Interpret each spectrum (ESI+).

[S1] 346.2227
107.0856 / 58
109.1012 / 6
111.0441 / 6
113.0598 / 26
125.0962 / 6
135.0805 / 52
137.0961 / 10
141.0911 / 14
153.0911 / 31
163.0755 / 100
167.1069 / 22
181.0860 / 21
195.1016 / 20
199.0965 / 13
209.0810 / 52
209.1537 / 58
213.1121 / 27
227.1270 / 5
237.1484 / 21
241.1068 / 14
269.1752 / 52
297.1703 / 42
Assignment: C17H32NO6+; most likely C17H28O6 as [M+NH4]+. No structure assigned. Retention 10.2 min.
Peaks:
- m/z 297.1703 C16H25O5+
- m/z 269.1752 C15H25O4+
- m/z 237.1484 C14H21O3+
- m/z 227.1270 C12H19O4+
- m/z 213.1121 C11H17O4+
- m/z 209.1537 C13H21O2+
- m/z 199.0965 C10H15O4+
- m/z 181.0860 C10H13O3+
- m/z 167.1069 C10H15O2+
- m/z 163.0755 C10H11O2+
- m/z 153.0911 C9H13O2+
- m/z 141.0911 C8H13O2+
- m/z 137.0961 C9H13O+
- m/z 135.0805 C9H11O+
- m/z 125.0962 C8H13O+
- m/z 113.0598 C6H9O2+
- m/z 111.0441 C6H7O2+
- m/z 109.1012 C8H13+
- m/z 107.0856 C8H11+

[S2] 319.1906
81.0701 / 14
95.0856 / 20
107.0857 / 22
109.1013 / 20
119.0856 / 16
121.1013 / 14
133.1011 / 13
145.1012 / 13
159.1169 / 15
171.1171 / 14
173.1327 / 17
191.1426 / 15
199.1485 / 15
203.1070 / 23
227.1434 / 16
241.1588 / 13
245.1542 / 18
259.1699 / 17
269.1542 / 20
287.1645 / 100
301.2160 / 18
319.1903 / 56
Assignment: Composition C19H27O4+; not identified further. Retention 10.2 min.
Peaks:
- m/z 319.1903 precursor
- m/z 287.1645 C18H23O3+
- m/z 269.1542 C18H21O2+
- m/z 259.1699 C17H23O2+
- m/z 245.1542 C16H21O2+
- m/z 241.1588 C17H21O+
- m/z 227.1434 C16H19O+
- m/z 203.1070 C13H15O2+
- m/z 199.1485 C15H19+
- m/z 191.1426 C13H19O+
- m/z 173.1327 C13H17+
- m/z 171.1171 C13H15+
- m/z 159.1169 C12H15+
- m/z 145.1012 C11H13+
- m/z 133.1011 C10H13+
- m/z 121.1013 C9H13+
- m/z 119.0856 C9H11+
- m/z 109.1013 C8H13+
- m/z 107.0857 C8H11+
- m/z 95.0856 C7H11+
- m/z 81.0701 C6H9+

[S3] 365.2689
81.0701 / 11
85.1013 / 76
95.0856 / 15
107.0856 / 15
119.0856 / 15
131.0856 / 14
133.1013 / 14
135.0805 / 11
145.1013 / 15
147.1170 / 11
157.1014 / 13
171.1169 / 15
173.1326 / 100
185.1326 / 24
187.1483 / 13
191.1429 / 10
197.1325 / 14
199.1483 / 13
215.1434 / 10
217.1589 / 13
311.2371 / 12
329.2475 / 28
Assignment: Composition C22H37O4+; not identified further. Retention 10.2 min.
Peaks:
- m/z 329.2475 C22H33O2+
- m/z 311.2371 C22H31O+
- m/z 217.1589 C15H21O+
- m/z 199.1483 C15H19+
- m/z 197.1325 C15H17+
- m/z 191.1429 C13H19O+
- m/z 187.1483 C14H19+
- m/z 185.1326 C14H17+
- m/z 173.1326 C13H17+
- m/z 171.1169 C13H15+
- m/z 157.1014 C12H13+
- m/z 147.1170 C11H15+
- m/z 145.1013 C11H13+
- m/z 135.0805 C9H11O+
- m/z 133.1013 C10H13+
- m/z 131.0856 C10H11+
- m/z 119.0856 C9H11+
- m/z 107.0856 C8H11+
- m/z 95.0856 C7H11+
- m/z 85.1013 C6H13+
- m/z 81.0701 C6H9+

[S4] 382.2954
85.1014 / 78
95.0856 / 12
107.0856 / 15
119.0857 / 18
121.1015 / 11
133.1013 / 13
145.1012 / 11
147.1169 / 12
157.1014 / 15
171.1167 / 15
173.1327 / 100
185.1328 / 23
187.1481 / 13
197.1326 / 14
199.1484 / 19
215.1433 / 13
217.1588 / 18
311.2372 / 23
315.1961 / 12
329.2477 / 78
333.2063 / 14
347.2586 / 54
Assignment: C22H40NO4+; most likely C22H36O4 as [M+NH4]+. No structure assigned. Retention 10.3 min.
Peaks:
- m/z 347.2586 C22H35O3+
- m/z 329.2477 C22H33O2+
- m/z 311.2372 C22H31O+
- m/z 199.1484 C15H19+
- m/z 197.1326 C15H17+
- m/z 187.1481 C14H19+
- m/z 185.1328 C14H17+
- m/z 173.1327 C13H17+
- m/z 171.1167 C13H15+
- m/z 157.1014 C12H13+
- m/z 147.1169 C11H15+
- m/z 145.1012 C11H13+
- m/z 133.1013 C10H13+
- m/z 121.1015 C9H13+
- m/z 119.0857 C9H11+
- m/z 107.0856 C8H11+
- m/z 95.0856 C7H11+
- m/z 85.1014 C6H13+

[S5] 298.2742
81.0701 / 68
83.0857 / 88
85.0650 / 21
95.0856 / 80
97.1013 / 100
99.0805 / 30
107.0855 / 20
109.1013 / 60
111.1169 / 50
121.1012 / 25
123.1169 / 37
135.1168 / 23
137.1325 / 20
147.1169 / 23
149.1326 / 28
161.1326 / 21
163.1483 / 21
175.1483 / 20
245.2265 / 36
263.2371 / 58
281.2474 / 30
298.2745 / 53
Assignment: Composition C18H36NO2+; not identified further. Retention 10.3 min.
Peaks:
- m/z 298.2745 precursor
- m/z 281.2474 C18H33O2+
- m/z 263.2371 C18H31O+
- m/z 245.2265 C18H29+
- m/z 163.1483 C12H19+
- m/z 161.1326 C12H17+
- m/z 149.1326 C11H17+
- m/z 147.1169 C11H15+
- m/z 137.1325 C10H17+
- m/z 135.1168 C10H15+
- m/z 123.1169 C9H15+
- m/z 121.1012 C9H13+
- m/z 111.1169 C8H15+
- m/z 109.1013 C8H13+
- m/z 107.0855 C8H11+
- m/z 99.0805 C6H11O+
- m/z 97.1013 C7H13+
- m/z 95.0856 C7H11+
- m/z 85.0650 C5H9O+
- m/z 83.0857 C6H11+
- m/z 81.0701 C6H9+

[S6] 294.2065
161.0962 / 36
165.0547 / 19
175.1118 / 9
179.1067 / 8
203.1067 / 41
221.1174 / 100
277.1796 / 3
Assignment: Composition C17H28NO3+; not identified further. Retention 10.3 min.
Peaks:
- m/z 221.1174 C13H17O3+
- m/z 179.1067 C11H15O2+
- m/z 175.1118 C12H15O+
- m/z 165.0547 C9H9O3+
- m/z 161.0962 C11H13O+

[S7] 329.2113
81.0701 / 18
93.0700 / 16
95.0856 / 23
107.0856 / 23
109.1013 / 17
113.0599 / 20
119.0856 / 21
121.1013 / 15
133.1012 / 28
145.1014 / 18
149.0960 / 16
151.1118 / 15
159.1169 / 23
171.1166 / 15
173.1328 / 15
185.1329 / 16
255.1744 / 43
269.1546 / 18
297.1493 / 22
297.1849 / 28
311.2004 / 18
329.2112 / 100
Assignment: Composition C21H29O3+; not identified further. Retention 10.3 min.
Peaks:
- m/z 329.2112 precursor
- m/z 311.2004 C21H27O2+
- m/z 297.1849 C20H25O2+
- m/z 269.1546 C18H21O2+
- m/z 255.1744 C18H23O+
- m/z 185.1329 C14H17+
- m/z 173.1328 C13H17+
- m/z 171.1166 C13H15+
- m/z 159.1169 C12H15+
- m/z 151.1118 C10H15O+
- m/z 149.0960 C10H13O+
- m/z 145.1014 C11H13+
- m/z 133.1012 C10H13+
- m/z 121.1013 C9H13+
- m/z 119.0856 C9H11+
- m/z 113.0599 C6H9O2+
- m/z 109.1013 C8H13+
- m/z 107.0856 C8H11+
- m/z 95.0856 C7H11+
- m/z 93.0700 C7H9+
- m/z 81.0701 C6H9+

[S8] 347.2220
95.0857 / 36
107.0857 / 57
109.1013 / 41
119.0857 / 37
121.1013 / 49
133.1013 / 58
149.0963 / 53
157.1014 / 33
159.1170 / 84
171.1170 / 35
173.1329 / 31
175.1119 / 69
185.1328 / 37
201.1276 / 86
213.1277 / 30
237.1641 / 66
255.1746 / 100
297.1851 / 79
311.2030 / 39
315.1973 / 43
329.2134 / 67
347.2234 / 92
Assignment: Composition C21H31O4+; not identified further. Retention 10.3 min.
Peaks:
- m/z 347.2234 precursor
- m/z 297.1851 C20H25O2+
- m/z 255.1746 C18H23O+
- m/z 237.1641 C18H21+
- m/z 213.1277 C15H17O+
- m/z 201.1276 C14H17O+
- m/z 185.1328 C14H17+
- m/z 175.1119 C12H15O+
- m/z 173.1329 C13H17+
- m/z 171.1170 C13H15+
- m/z 159.1170 C12H15+
- m/z 157.1014 C12H13+
- m/z 149.0963 C10H13O+
- m/z 133.1013 C10H13+
- m/z 121.1013 C9H13+
- m/z 119.0857 C9H11+
- m/z 109.1013 C8H13+
- m/z 107.0857 C8H11+
- m/z 95.0857 C7H11+

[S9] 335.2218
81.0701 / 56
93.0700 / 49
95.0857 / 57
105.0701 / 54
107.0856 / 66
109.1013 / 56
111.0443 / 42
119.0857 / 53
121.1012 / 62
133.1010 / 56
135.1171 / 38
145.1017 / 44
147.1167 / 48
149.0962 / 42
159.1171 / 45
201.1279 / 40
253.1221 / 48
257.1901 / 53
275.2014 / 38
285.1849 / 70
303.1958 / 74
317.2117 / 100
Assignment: Composition C20H31O4+; not identified further. Retention 10.3 min.
Peaks:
- m/z 317.2117 C20H29O3+
- m/z 303.1958 C19H27O3+
- m/z 285.1849 C19H25O2+
- m/z 275.2014 C18H27O2+
- m/z 257.1901 C18H25O+
- m/z 201.1279 C14H17O+
- m/z 159.1171 C12H15+
- m/z 149.0962 C10H13O+
- m/z 147.1167 C11H15+
- m/z 145.1017 C11H13+
- m/z 135.1171 C10H15+
- m/z 133.1010 C10H13+
- m/z 121.1012 C9H13+
- m/z 119.0857 C9H11+
- m/z 111.0443 C6H7O2+
- m/z 109.1013 C8H13+
- m/z 107.0856 C8H11+
- m/z 105.0701 C8H9+
- m/z 95.0857 C7H11+
- m/z 93.0700 C7H9+
- m/z 81.0701 C6H9+

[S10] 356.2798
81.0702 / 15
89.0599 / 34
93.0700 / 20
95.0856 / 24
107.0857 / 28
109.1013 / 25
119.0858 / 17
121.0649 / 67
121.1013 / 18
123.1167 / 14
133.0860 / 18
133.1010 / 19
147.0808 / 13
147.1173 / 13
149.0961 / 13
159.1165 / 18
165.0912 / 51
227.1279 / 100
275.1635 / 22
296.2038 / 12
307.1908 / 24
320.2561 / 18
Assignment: C20H38NO4+; most likely C20H34O4 as [M+NH4]+. No structure assigned. Retention 10.3 min.
Peaks:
- m/z 227.1279 C12H19O4+
- m/z 165.0912 C10H13O2+
- m/z 159.1165 C12H15+
- m/z 149.0961 C10H13O+
- m/z 147.1173 C11H15+
- m/z 147.0808 C10H11O+
- m/z 133.1010 C10H13+
- m/z 123.1167 C9H15+
- m/z 121.1013 C9H13+
- m/z 121.0649 C8H9O+
- m/z 119.0858 C9H11+
- m/z 109.1013 C8H13+
- m/z 107.0857 C8H11+
- m/z 95.0856 C7H11+
- m/z 93.0700 C7H9+
- m/z 81.0702 C6H9+
Candidates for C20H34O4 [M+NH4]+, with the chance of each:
- 0.08 12beta-hydroxycyclooctatin, CC(C)C1CC(O)C2(C)CC3C(CO)CC(O)C3C(C)(O)CC=C12
- 0.06 Kirenol, CC1(C(O)CO)C=C2CCC3C(C)(CO)CC(O)CC3(C)C2CC1
- 0.06 aphidicolin, CC1(CO)C(O)CCC2(C)C1CCC1CC3CC12CCC3(O)CO
- 0.03 17-hydroxycyclooctatin, (rel)-, CC(CO)C1CCC2(C)CC3C(CO)CC(O)C3C(C)(O)CC=C12
- 0.03 14-Hydroxycyclooctatin, CC(C)C1(O)CCC2(C)CC3C(CO)CC(O)C3C(C)(O)CC=C21
- 0.74 something else

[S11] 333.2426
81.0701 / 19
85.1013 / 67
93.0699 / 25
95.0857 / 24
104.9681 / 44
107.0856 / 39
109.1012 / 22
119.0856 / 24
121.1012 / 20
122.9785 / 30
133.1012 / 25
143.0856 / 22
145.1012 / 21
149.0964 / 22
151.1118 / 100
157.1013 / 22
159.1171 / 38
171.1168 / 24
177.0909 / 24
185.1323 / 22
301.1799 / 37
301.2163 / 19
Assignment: Composition C21H33O3+; not identified further. Retention 10.4 min.
Peaks:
- m/z 301.2163 C20H29O2+
- m/z 185.1323 C14H17+
- m/z 177.0909 C11H13O2+
- m/z 171.1168 C13H15+
- m/z 159.1171 C12H15+
- m/z 157.1013 C12H13+
- m/z 151.1118 C10H15O+
- m/z 149.0964 C10H13O+
- m/z 145.1012 C11H13+
- m/z 143.0856 C11H11+
- m/z 133.1012 C10H13+
- m/z 121.1012 C9H13+
- m/z 119.0856 C9H11+
- m/z 109.1012 C8H13+
- m/z 107.0856 C8H11+
- m/z 95.0857 C7H11+
- m/z 93.0699 C7H9+
- m/z 85.1013 C6H13+
- m/z 81.0701 C6H9+

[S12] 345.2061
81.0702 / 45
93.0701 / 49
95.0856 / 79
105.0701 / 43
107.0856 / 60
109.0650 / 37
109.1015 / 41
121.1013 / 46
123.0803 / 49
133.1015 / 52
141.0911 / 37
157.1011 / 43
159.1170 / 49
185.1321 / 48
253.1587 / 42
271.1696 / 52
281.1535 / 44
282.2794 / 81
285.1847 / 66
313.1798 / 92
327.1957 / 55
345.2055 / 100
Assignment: Composition C21H29O4+; not identified further. Retention 10.4 min.
Peaks:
- m/z 345.2055 precursor
- m/z 327.1957 C21H27O3+
- m/z 313.1798 C20H25O3+
- m/z 285.1847 C19H25O2+
- m/z 281.1535 C19H21O2+
- m/z 271.1696 C18H23O2+
- m/z 253.1587 C18H21O+
- m/z 185.1321 C14H17+
- m/z 159.1170 C12H15+
- m/z 157.1011 C12H13+
- m/z 141.0911 C8H13O2+
- m/z 133.1015 C10H13+
- m/z 123.0803 C8H11O+
- m/z 121.1013 C9H13+
- m/z 109.1015 C8H13+
- m/z 109.0650 C7H9O+
- m/z 107.0856 C8H11+
- m/z 105.0701 C8H9+
- m/z 95.0856 C7H11+
- m/z 93.0701 C7H9+
- m/z 81.0702 C6H9+

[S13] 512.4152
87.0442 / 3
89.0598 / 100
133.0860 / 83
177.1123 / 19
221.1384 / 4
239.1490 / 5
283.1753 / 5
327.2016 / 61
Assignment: C26H58NO8+; most likely C26H54O8 as [M+NH4]+. No structure assigned. Retention 10.5 min.
Peaks:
- m/z 327.2016 C14H31O8+
- m/z 283.1753 C12H27O7+
- m/z 239.1490 C10H23O6+
- m/z 177.1123 C8H17O4+
- m/z 133.0860 C6H13O3+
- m/z 89.0598 C4H9O2+
Candidates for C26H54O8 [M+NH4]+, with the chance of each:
- 0.30 Dodecylheptaglycol, CCCCCCCCCCCCOCCOCCOCCOCCOCCOCCOCCO
- 0.05 CCCCCCCCCCC(C)OCCOCCOCCOCCOCCOCCOCCO (in silico)
- 0.65 something else

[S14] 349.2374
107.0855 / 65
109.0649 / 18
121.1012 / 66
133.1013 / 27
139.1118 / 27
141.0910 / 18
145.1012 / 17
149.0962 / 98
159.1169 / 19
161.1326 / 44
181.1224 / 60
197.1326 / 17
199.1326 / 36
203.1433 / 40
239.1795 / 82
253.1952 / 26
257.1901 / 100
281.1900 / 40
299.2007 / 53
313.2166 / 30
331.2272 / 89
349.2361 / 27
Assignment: Composition C21H33O4+; not identified further. Retention 10.6 min.
Peaks:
- m/z 349.2361 precursor
- m/z 331.2272 C21H31O3+
- m/z 313.2166 C21H29O2+
- m/z 299.2007 C20H27O2+
- m/z 281.1900 C20H25O+
- m/z 257.1901 C18H25O+
- m/z 253.1952 C19H25+
- m/z 239.1795 C18H23+
- m/z 203.1433 C14H19O+
- m/z 199.1326 C11H19O3+
- m/z 181.1224 C11H17O2+
- m/z 161.1326 C12H17+
- m/z 159.1169 C12H15+
- m/z 149.0962 C10H13O+
- m/z 145.1012 C11H13+
- m/z 141.0910 C8H13O2+
- m/z 139.1118 C9H15O+
- m/z 133.1013 C10H13+
- m/z 121.1012 C9H13+
- m/z 109.0649 C7H9O+
- m/z 107.0855 C8H11+

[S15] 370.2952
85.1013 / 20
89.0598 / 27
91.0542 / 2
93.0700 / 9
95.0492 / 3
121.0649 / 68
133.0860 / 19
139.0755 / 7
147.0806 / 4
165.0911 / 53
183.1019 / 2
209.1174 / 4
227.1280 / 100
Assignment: C21H40NO4+; most likely C21H36O4 as [M+NH4]+. No structure assigned. Retention 10.6 min.
Peaks:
- m/z 227.1280 C12H19O4+
- m/z 165.0911 C10H13O2+
- m/z 147.0806 C10H11O+
- m/z 139.0755 C8H11O2+
- m/z 121.0649 C8H9O+
- m/z 93.0700 C7H9+
- m/z 85.1013 C6H13+
Candidates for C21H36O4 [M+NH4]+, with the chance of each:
- 0.29 CCCCCCC(C)(C)c1ccc(OCCOCCOCCO)cc1
- 0.71 something else

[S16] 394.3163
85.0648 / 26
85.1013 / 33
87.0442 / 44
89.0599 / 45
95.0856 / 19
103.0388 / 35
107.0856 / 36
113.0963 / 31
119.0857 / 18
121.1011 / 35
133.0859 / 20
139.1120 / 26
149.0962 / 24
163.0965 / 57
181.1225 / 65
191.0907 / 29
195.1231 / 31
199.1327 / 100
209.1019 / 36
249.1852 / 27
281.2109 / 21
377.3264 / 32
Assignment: C20H44NO6+; most likely C20H40O6 as [M+NH4]+. No structure assigned. Retention 10.6 min.
Peaks:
- m/z 281.2109 C17H29O3+
- m/z 209.1019 C8H17O6+
- m/z 199.1327 C11H19O3+
- m/z 195.1231 C8H19O5+
- m/z 191.0907 C8H15O5+
- m/z 181.1225 C11H17O2+
- m/z 163.0965 C7H15O4+
- m/z 149.0962 C10H13O+
- m/z 139.1120 C9H15O+
- m/z 133.0859 C6H13O3+
- m/z 121.1011 C9H13+
- m/z 119.0857 C9H11+
- m/z 113.0963 C7H13O+
- m/z 107.0856 C8H11+
- m/z 103.0388 C4H7O3+
- m/z 95.0856 C7H11+
- m/z 89.0599 C4H9O2+
- m/z 87.0442 C4H7O2+
- m/z 85.1013 C6H13+
- m/z 85.0648 C5H9O+

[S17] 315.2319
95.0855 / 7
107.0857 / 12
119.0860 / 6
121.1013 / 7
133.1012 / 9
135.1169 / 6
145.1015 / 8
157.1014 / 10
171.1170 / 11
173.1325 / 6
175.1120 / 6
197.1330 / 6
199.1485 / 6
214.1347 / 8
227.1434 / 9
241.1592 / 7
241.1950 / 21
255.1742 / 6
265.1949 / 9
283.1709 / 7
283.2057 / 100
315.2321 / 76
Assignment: Composition C21H31O2+; not identified further. Retention 10.6 min.
Peaks:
- m/z 315.2321 precursor
- m/z 283.2057 C20H27O+
- m/z 265.1949 C20H25+
- m/z 255.1742 C18H23O+
- m/z 241.1950 C18H25+
- m/z 241.1592 C17H21O+
- m/z 227.1434 C16H19O+
- m/z 199.1485 C15H19+
- m/z 197.1330 C15H17+
- m/z 175.1120 C12H15O+
- m/z 173.1325 C13H17+
- m/z 171.1170 C13H15+
- m/z 157.1014 C12H13+
- m/z 145.1015 C11H13+
- m/z 135.1169 C10H15+
- m/z 133.1012 C10H13+
- m/z 121.1013 C9H13+
- m/z 119.0860 C9H11+
- m/z 107.0857 C8H11+
- m/z 95.0855 C7H11+

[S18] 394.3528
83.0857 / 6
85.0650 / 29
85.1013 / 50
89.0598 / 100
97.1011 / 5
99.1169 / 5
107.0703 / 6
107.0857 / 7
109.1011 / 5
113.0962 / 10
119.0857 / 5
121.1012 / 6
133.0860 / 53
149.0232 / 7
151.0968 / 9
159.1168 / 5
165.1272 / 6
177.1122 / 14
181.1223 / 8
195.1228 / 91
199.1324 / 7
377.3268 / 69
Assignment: C21H48NO5+; most likely C21H44O5 as [M+NH4]+. No structure assigned. Retention 10.7 min.
Peaks:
- m/z 377.3268 C21H45O5+
- m/z 199.1324 C11H19O3+
- m/z 195.1228 C8H19O5+
- m/z 181.1223 C11H17O2+
- m/z 165.1272 C11H17O+
- m/z 159.1168 C12H15+
- m/z 151.0968 C6H15O4+
- m/z 121.1012 C9H13+
- m/z 119.0857 C9H11+
- m/z 113.0962 C7H13O+
- m/z 109.1011 C8H13+
- m/z 107.0857 C8H11+
- m/z 107.0703 C4H11O3+
- m/z 99.1169 C7H15+
- m/z 97.1011 C7H13+
- m/z 85.1013 C6H13+
- m/z 85.0650 C5H9O+
- m/z 83.0857 C6H11+
Candidates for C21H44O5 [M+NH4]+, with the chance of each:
- 0.39 2-[2-[2-(2-tridecoxyethoxy)ethoxy]ethoxy]ethanol, CCCCCCCCCCCCCOCCOCCOCCOCCO
- 0.11 2-[2-[2-[2-(11-methyldodecoxy)ethoxy]ethoxy]ethoxy]ethanol, CC(C)CCCCCCCCCCOCCOCCOCCOCCO
- 0.03 CCCCCCCCCC(C)CCOCCOCCOCCOCCO (in silico)
- 0.47 something else

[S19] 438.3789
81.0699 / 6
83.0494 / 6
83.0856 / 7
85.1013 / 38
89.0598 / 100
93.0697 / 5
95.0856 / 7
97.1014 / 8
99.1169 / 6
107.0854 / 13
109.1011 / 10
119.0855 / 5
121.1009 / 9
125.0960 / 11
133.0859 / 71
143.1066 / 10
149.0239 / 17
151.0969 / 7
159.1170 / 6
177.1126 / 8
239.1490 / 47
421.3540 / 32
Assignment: C23H52NO6+; most likely C23H48O6 as [M+NH4]+. No structure assigned. Retention 10.7 min.
Peaks:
- m/z 421.3540 C23H49O6+
- m/z 239.1490 C10H23O6+
- m/z 159.1170 C12H15+
- m/z 151.0969 C6H15O4+
- m/z 143.1066 C8H15O2+
- m/z 125.0960 C8H13O+
- m/z 121.1009 C9H13+
- m/z 119.0855 C9H11+
- m/z 109.1011 C8H13+
- m/z 107.0854 C8H11+
- m/z 99.1169 C7H15+
- m/z 97.1014 C7H13+
- m/z 95.0856 C7H11+
- m/z 93.0697 C7H9+
- m/z 85.1013 C6H13+
- m/z 83.0856 C6H11+
- m/z 83.0494 C5H7O+
- m/z 81.0699 C6H9+
Candidates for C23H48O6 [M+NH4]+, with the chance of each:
- 0.30 2-[2-[2-[2-(2-tridecoxyethoxy)ethoxy]ethoxy]ethoxy]ethanol, CCCCCCCCCCCCCOCCOCCOCCOCCOCCO
- 0.70 something else

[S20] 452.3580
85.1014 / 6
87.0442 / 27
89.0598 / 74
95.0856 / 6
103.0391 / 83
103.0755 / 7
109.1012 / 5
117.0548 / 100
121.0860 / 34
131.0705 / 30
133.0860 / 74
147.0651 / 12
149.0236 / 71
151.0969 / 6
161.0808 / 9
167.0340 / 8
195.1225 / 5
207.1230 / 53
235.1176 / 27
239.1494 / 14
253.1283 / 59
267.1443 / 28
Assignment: C23H50NO7+; most likely C23H46O7 as [M+NH4]+. No structure assigned. Retention 10.8 min.
Peaks:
- m/z 267.1443 C11H23O7+
- m/z 253.1283 C10H21O7+
- m/z 239.1494 C10H23O6+
- m/z 235.1176 C10H19O6+
- m/z 207.1230 C9H19O5+
- m/z 195.1225 C8H19O5+
- m/z 161.0808 C7H13O4+
- m/z 151.0969 C6H15O4+
- m/z 147.0651 C6H11O4+
- m/z 133.0860 C6H13O3+
- m/z 131.0705 C6H11O3+
- m/z 121.0860 C5H13O3+
- m/z 117.0548 C5H9O3+
- m/z 109.1012 C8H13+
- m/z 103.0755 C5H11O2+
- m/z 103.0391 C4H7O3+
- m/z 95.0856 C7H11+
- m/z 89.0598 C4H9O2+
- m/z 87.0442 C4H7O2+
- m/z 85.1014 C6H13+

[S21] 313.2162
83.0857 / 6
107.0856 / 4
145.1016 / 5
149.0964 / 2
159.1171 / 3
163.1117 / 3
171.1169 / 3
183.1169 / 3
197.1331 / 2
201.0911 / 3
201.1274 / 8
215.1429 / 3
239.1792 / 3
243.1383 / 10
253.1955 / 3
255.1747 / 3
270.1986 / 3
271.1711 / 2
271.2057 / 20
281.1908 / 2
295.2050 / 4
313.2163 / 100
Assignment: Composition C21H29O2+; not identified further. Retention 10.8 min.
Peaks:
- m/z 313.2163 precursor
- m/z 295.2050 C21H27O+
- m/z 281.1908 C20H25O+
- m/z 271.2057 C19H27O+
- m/z 270.1986 C19H26O+•
- m/z 255.1747 C18H23O+
- m/z 253.1955 C19H25+
- m/z 243.1383 C16H19O2+
- m/z 239.1792 C18H23+
- m/z 215.1429 C15H19O+
- m/z 201.1274 C14H17O+
- m/z 201.0911 C13H13O2+
- m/z 197.1331 C15H17+
- m/z 183.1169 C14H15+
- m/z 171.1169 C13H15+
- m/z 163.1117 C11H15O+
- m/z 159.1171 C12H15+
- m/z 149.0964 C10H13O+
- m/z 145.1016 C11H13+
- m/z 107.0856 C8H11+
- m/z 83.0857 C6H11+

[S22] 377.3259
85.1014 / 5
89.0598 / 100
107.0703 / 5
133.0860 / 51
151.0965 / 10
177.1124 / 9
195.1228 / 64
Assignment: C21H45O5+; most likely C21H44O5 as [M+H]+. No structure assigned. Likely class: Organooxygen compounds. Retention 10.9 min.
Peaks:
- m/z 195.1228 C8H19O5+
- m/z 151.0965 C6H15O4+
- m/z 107.0703 C4H11O3+
- m/z 85.1014 C6H13+
Candidates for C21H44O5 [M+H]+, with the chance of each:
- 0.46 2-[2-[2-(2-tridecoxyethoxy)ethoxy]ethoxy]ethanol, CCCCCCCCCCCCCOCCOCCOCCOCCO
- 0.03 2-[2-[2-[2-(11-methyldodecoxy)ethoxy]ethoxy]ethoxy]ethanol, CC(C)CCCCCCCCCCOCCOCCOCCOCCO
- 0.51 something else

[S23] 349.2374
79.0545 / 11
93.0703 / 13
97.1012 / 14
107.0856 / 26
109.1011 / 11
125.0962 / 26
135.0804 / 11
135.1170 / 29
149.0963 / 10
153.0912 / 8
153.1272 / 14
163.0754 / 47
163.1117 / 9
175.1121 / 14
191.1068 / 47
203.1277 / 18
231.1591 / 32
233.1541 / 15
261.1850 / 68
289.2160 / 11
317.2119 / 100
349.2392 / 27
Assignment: C21H33O4+; most likely C21H32O4 as [M+H]+. No structure assigned. Retention 11.0 min.
Peaks:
- m/z 349.2392 precursor
- m/z 317.2119 C20H29O3+
- m/z 289.2160 C19H29O2+
- m/z 261.1850 C17H25O2+
- m/z 233.1541 C15H21O2+
- m/z 231.1591 C12H23O4+
- m/z 203.1277 C10H19O4+
- m/z 191.1068 C12H15O2+
- m/z 175.1121 C12H15O+
- m/z 163.1117 C11H15O+
- m/z 163.0754 C10H11O2+
- m/z 153.1272 C10H17O+
- m/z 153.0912 C9H13O2+
- m/z 149.0963 C10H13O+
- m/z 135.1170 C10H15+
- m/z 135.0804 C9H11O+
- m/z 125.0962 C8H13O+
- m/z 109.1011 C8H13+
- m/z 107.0856 C8H11+
- m/z 97.1012 C7H13+
- m/z 93.0703 C7H9+
- m/z 79.0545 C6H7+

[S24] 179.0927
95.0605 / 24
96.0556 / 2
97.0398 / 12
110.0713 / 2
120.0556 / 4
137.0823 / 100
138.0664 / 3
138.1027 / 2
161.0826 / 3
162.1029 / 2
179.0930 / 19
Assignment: Composition C8H11N4O+; not identified further. Retention 11.4 min.
Peaks:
- m/z 179.0930 precursor
- m/z 137.0823 C6H9N4+
- m/z 120.0556 C6H6N3+
- m/z 97.0398 C4H5N2O+
- m/z 95.0605 C5H7N2+

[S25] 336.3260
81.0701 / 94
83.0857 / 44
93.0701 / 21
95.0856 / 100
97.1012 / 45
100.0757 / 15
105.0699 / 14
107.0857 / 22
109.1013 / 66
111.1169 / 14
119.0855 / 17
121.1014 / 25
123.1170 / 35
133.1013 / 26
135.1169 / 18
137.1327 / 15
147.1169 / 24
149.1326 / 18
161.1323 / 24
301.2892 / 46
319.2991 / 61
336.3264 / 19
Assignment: C22H42NO+; most likely C22H41NO as [M+H]+. No structure assigned. Retention 11.9 min.
Peaks:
- m/z 336.3264 precursor
- m/z 319.2991 C22H39O+
- m/z 301.2892 C22H37+
- m/z 161.1323 C12H17+
- m/z 149.1326 C11H17+
- m/z 147.1169 C11H15+
- m/z 137.1327 C10H17+
- m/z 135.1169 C10H15+
- m/z 133.1013 C10H13+
- m/z 123.1170 C9H15+
- m/z 121.1014 C9H13+
- m/z 119.0855 C9H11+
- m/z 111.1169 C8H15+
- m/z 109.1013 C8H13+
- m/z 107.0857 C8H11+
- m/z 105.0699 C8H9+
- m/z 100.0757 C5H10NO+
- m/z 97.1012 C7H13+
- m/z 95.0856 C7H11+
- m/z 93.0701 C7H9+
- m/z 83.0857 C6H11+
- m/z 81.0701 C6H9+

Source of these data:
Source given for the study: Ocean Environmental Samples
Mass spectrometer: Q Exactive
Method: Q Exactive
Title: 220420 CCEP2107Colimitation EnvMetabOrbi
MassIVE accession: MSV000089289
